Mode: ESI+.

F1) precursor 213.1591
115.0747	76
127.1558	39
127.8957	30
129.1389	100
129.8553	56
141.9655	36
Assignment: Ion C11H21N2O2+, likely [M+H]+ of C11H20N2O2; structure open. Eluted at 27.9 min.
Assigned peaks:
- m/z 129.1389 C7H17N2+ (loss of C4H4O2)
- m/z 115.0747 C6H11O2+ (loss of C5H10N2)

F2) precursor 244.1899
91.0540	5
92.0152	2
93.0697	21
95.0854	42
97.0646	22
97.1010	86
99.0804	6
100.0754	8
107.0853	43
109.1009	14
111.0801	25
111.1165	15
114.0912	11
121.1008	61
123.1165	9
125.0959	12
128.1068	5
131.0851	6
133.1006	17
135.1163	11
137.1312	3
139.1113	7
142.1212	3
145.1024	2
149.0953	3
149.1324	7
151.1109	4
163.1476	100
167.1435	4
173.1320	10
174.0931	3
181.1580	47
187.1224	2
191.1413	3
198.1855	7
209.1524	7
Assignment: The ion is C13H26NO3+. Eluted at 27.7 min.
Assigned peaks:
- m/z 209.1524 C13H21O2+ (loss of H2O + NH3)
- m/z 198.1855 C12H24NO+ (loss of CH2O2)
- m/z 181.1580 C12H21O+ (loss of CH5NO2)
- m/z 173.1320 C13H17+ (loss of H9NO3)
- m/z 163.1476 C12H19+ (loss of CH7NO3)
- m/z 151.1109 C10H15O+ (loss of C3H11NO2)
- m/z 149.1324 C11H17+ (loss of C2H9NO3)
- m/z 139.1113 C9H15O+ (loss of C4H11NO2)
- m/z 135.1163 C10H15+ (loss of C3H11NO3)
- m/z 133.1006 C10H13+ (loss of C3H13NO3)
- m/z 131.0851 C10H11+ (loss of C3H15NO3)
- m/z 128.1068 C7H14NO+ (loss of C6H12O2)
- m/z 125.0959 C8H13O+ (loss of C5H13NO2)
- m/z 123.1165 C9H15+ (loss of C4H11NO3)
- m/z 121.1008 C9H13+ (loss of C4H13NO3)
- m/z 114.0912 C6H12NO+ (loss of C7H14O2)
- m/z 111.1165 C8H15+ (loss of C5H11NO3)
- m/z 111.0801 C7H11O+ (loss of C6H15NO2)
- m/z 109.1009 C8H13+ (loss of C5H13NO3)
- m/z 107.0853 C8H11+ (loss of C5H15NO3)
- m/z 100.0754 C5H10NO+ (loss of C8H16O2)
- m/z 99.0804 C6H11O+ (loss of C7H15NO2)
- m/z 97.1010 C7H13+ (loss of C6H13NO3)
- m/z 97.0646 C6H9O+ (loss of C7H17NO2)
- m/z 95.0854 C7H11+ (loss of C6H15NO3)
- m/z 93.0697 C7H9+ (loss of C6H17NO3)
- m/z 91.0540 C7H7+ (loss of C6H19NO3)

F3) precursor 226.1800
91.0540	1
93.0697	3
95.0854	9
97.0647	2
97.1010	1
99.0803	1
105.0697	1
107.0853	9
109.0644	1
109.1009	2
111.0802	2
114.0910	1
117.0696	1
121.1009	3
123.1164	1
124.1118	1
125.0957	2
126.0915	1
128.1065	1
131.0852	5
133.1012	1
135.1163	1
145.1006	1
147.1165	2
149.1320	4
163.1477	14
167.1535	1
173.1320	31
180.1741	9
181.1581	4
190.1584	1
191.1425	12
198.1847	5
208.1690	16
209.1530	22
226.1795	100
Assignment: The ion is C13H24NO2+. Eluted at 27.6 min.
Assigned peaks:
- m/z 226.1795 precursor
- m/z 209.1530 C13H21O2+ (loss of NH3)
- m/z 208.1690 C13H22NO+ (loss of H2O)
- m/z 198.1847 C12H24NO+ (loss of CO)
- m/z 191.1425 C13H19O+ (loss of H2O + NH3)
- m/z 181.1581 C12H21O+ (loss of CH3NO)
- m/z 180.1741 C12H22N+ (loss of CH2O2)
- m/z 173.1320 C13H17+ (loss of 2 H2O + NH3)
- m/z 163.1477 C12H19+ (loss of CH5NO2)
- m/z 149.1320 C11H17+ (loss of C2H7NO2)
- m/z 147.1165 C11H15+ (loss of C2H9NO2)
- m/z 131.0852 C10H11+ (loss of C3H13NO2)
- m/z 125.0957 C8H13O+ (loss of C5H11NO)
- m/z 121.1009 C9H13+ (loss of C4H11NO2)
- m/z 114.0910 C6H12NO+ (loss of C7H12O)
- m/z 111.0802 C7H11O+ (loss of C6H13NO)
- m/z 109.1009 C8H13+ (loss of C5H11NO2)
- m/z 107.0853 C8H11+ (loss of C5H13NO2)
- m/z 97.1010 C7H13+ (loss of C6H11NO2)
- m/z 97.0647 C6H9O+ (loss of C7H15NO)
- m/z 95.0854 C7H11+ (loss of C6H13NO2)
- m/z 93.0697 C7H9+ (loss of C6H15NO2)
- m/z 91.0540 C7H7+ (loss of C6H17NO2)

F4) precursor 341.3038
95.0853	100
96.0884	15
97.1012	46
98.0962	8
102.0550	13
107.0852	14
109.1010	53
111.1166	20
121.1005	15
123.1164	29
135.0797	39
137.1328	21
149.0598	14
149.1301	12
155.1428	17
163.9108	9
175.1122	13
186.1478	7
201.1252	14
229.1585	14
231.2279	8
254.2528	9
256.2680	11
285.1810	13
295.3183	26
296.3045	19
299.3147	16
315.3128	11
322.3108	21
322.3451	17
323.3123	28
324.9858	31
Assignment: The ion is C21H41O3+. Eluted at 27.8 min.
Assigned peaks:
- m/z 155.1428 C10H19O+ (loss of C11H22O2)
- m/z 137.1328 C10H17+
- m/z 135.0797 C9H11O+
- m/z 123.1164 C9H15+
- m/z 121.1005 C9H13+
- m/z 111.1166 C8H15+
- m/z 109.1010 C8H13+
- m/z 107.0852 C8H11+
- m/z 97.1012 C7H13+
- m/z 95.0853 C7H11+

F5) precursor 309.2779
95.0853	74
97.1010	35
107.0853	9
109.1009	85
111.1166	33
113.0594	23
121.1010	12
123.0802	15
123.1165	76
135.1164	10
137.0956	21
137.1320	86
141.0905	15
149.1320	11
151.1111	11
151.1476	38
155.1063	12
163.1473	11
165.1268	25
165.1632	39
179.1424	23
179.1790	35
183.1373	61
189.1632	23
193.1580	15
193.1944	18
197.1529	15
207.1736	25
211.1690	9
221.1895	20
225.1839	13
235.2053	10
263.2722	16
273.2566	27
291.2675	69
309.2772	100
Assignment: The ion is C20H37O2+. Eluted at 27.6 min.
Assigned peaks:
- m/z 309.2772 precursor
- m/z 291.2675 C20H35O+ (loss of H2O)
- m/z 273.2566 C20H33+ (loss of 2 H2O)
- m/z 263.2722 C19H35+ (loss of CH2O2)
- m/z 235.2053 C16H27O+ (loss of C4H10O)
- m/z 225.1839 C14H25O2+ (loss of C6H12)
- m/z 221.1895 C15H25O+ (loss of C5H12O)
- m/z 211.1690 C13H23O2+ (loss of C7H14)
- m/z 207.1736 C14H23O+ (loss of C6H14O)
- m/z 197.1529 C12H21O2+ (loss of C8H16)
- m/z 193.1944 C14H25+ (loss of C6H12O2)
- m/z 193.1580 C13H21O+ (loss of C7H16O)
- m/z 183.1373 C11H19O2+ (loss of C9H18)
- m/z 179.1790 C13H23+ (loss of C7H14O2)
- m/z 179.1424 C12H19O+ (loss of C8H18O)
- m/z 165.1632 C12H21+ (loss of C8H16O2)
- m/z 165.1268 C11H17O+ (loss of C9H20O)
- m/z 163.1473 C12H19+ (loss of C8H18O2)
- m/z 155.1063 C9H15O2+ (loss of C11H22)
- m/z 151.1476 C11H19+ (loss of C9H18O2)
- m/z 151.1111 C10H15O+ (loss of C10H22O)
- m/z 149.1320 C11H17+ (loss of C9H20O2)
- m/z 141.0905 C8H13O2+ (loss of C12H24)
- m/z 137.1320 C10H17+ (loss of C10H20O2)
- m/z 137.0956 C9H13O+ (loss of C11H24O)
- m/z 135.1164 C10H15+ (loss of C10H22O2)
- m/z 123.1165 C9H15+ (loss of C11H22O2)
- m/z 123.0802 C8H11O+ (loss of C12H26O)
- m/z 121.1010 C9H13+ (loss of C11H24O2)
- m/z 113.0594 C6H9O2+ (loss of C14H28)
- m/z 111.1166 C8H15+ (loss of C12H22O2)
- m/z 109.1009 C8H13+
- m/z 107.0853 C8H11+
- m/z 97.1010 C7H13+
- m/z 95.0853 C7H11+

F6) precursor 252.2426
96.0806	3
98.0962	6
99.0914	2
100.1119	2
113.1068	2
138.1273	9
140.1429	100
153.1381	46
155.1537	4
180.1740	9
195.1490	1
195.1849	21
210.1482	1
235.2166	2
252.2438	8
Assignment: Ion C15H30N3+, likely [M+H]+ of C15H29N3; structure open. Eluted at 27.6 min.
Assigned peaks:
- m/z 252.2438 precursor
- m/z 195.1849 C12H23N2+ (loss of C3H7N)
- m/z 180.1740 C12H22N+ (loss of C3H8N2)
- m/z 153.1381 C9H17N2+ (loss of C6H13N)
- m/z 140.1429 C9H18N+ (loss of C6H12N2)
- m/z 138.1273 C9H16N+ (loss of C6H14N2)
- m/z 98.0962 C6H12N+ (loss of C9H18N2)

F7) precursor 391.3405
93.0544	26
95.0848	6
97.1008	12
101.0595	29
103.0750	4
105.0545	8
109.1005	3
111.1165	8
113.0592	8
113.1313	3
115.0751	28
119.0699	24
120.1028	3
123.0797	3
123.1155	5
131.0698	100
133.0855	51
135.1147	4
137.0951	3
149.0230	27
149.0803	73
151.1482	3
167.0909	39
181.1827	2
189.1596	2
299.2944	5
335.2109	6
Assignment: Ion C22H47O5+, likely [M+H]+ of C22H46O5; structure open. Eluted at 27.9 min.
Assigned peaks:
- m/z 299.2944 C19H39O2+ (loss of C3H8O3)
- m/z 167.0909 C6H15O5+
- m/z 149.0803 C6H13O4+
- m/z 131.0698 C6H11O3+
- m/z 123.1155 C9H15+
- m/z 119.0699 C5H11O3+
- m/z 115.0751 C6H11O2+
- m/z 113.0592 C6H9O2+
- m/z 111.1165 C8H15+
- m/z 105.0545 C4H9O3+
- m/z 103.0750 C5H11O2+
- m/z 101.0595 C5H9O2+
- m/z 97.1008 C7H13+
- m/z 95.0848 C7H11+
- m/z 93.0544 C3H9O3+
Ranked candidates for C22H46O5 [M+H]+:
- CC(C)CCCC(C)CCCC(C)CCCOCC(O)COCC(O)CO (26%)
- 3-(3-hexadecoxy-2-hydroxypropoxy)propane-1,2-diol, CCCCCCCCCCCCCCCCOCC(O)COCC(O)CO (14%)
- other (60%)

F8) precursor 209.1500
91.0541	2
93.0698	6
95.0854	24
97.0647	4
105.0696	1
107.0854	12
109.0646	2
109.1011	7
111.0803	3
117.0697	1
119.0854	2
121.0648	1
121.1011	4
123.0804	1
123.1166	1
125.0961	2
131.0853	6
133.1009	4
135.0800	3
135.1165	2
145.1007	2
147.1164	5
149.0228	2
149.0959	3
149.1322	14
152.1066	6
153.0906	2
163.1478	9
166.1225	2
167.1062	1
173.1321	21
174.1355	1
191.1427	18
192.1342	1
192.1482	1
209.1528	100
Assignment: The ion is C13H21O2+. Eluted at 27.6 min.
Assigned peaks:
- m/z 209.1528 precursor
- m/z 191.1427 C13H19O+ (loss of H2O)
- m/z 173.1321 C13H17+ (loss of 2 H2O)
- m/z 167.1062 C10H15O2+ (loss of C3H6)
- m/z 163.1478 C12H19+ (loss of CH2O2)
- m/z 153.0906 C9H13O2+ (loss of C4H8)
- m/z 149.1322 C11H17+ (loss of C2H4O2)
- m/z 149.0959 C10H13O+ (loss of C3H8O)
- m/z 147.1164 C11H15+ (loss of C2H6O2)
- m/z 145.1007 C11H13+ (loss of C2H8O2)
- m/z 135.1165 C10H15+ (loss of C3H6O2)
- m/z 135.0800 C9H11O+ (loss of C4H10O)
- m/z 133.1009 C10H13+ (loss of C3H8O2)
- m/z 131.0853 C10H11+ (loss of C3H10O2)
- m/z 125.0961 C8H13O+ (loss of C5H8O)
- m/z 123.1166 C9H15+ (loss of C4H6O2)
- m/z 123.0804 C8H11O+ (loss of C5H10O)
- m/z 121.1011 C9H13+ (loss of C4H8O2)
- m/z 121.0648 C8H9O+ (loss of C5H12O)
- m/z 119.0854 C9H11+ (loss of C4H10O2)
- m/z 111.0803 C7H11O+ (loss of C6H10O)
- m/z 109.1011 C8H13+ (loss of C5H8O2)
- m/z 109.0646 C7H9O+ (loss of C6H12O)
- m/z 107.0854 C8H11+ (loss of C5H10O2)
- m/z 105.0696 C8H9+ (loss of C5H12O2)
- m/z 97.0647 C6H9O+ (loss of C7H12O)
- m/z 95.0854 C7H11+ (loss of C6H10O2)
- m/z 93.0698 C7H9+ (loss of C6H12O2)
- m/z 91.0541 C7H7+ (loss of C6H14O2)

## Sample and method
Source: Homo sapiens
MS platform: LTQ Orbitrap Velos
Study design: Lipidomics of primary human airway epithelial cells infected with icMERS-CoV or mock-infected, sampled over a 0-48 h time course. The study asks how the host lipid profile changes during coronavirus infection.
Sample metadata: treatment: icMERS-CoV infection; method: lipidomics LC-MS/MS positive mode, HSS T3 column, LTQ Orbitrap Velos; time: 12 h; material: primary human airway epithelial cells
Data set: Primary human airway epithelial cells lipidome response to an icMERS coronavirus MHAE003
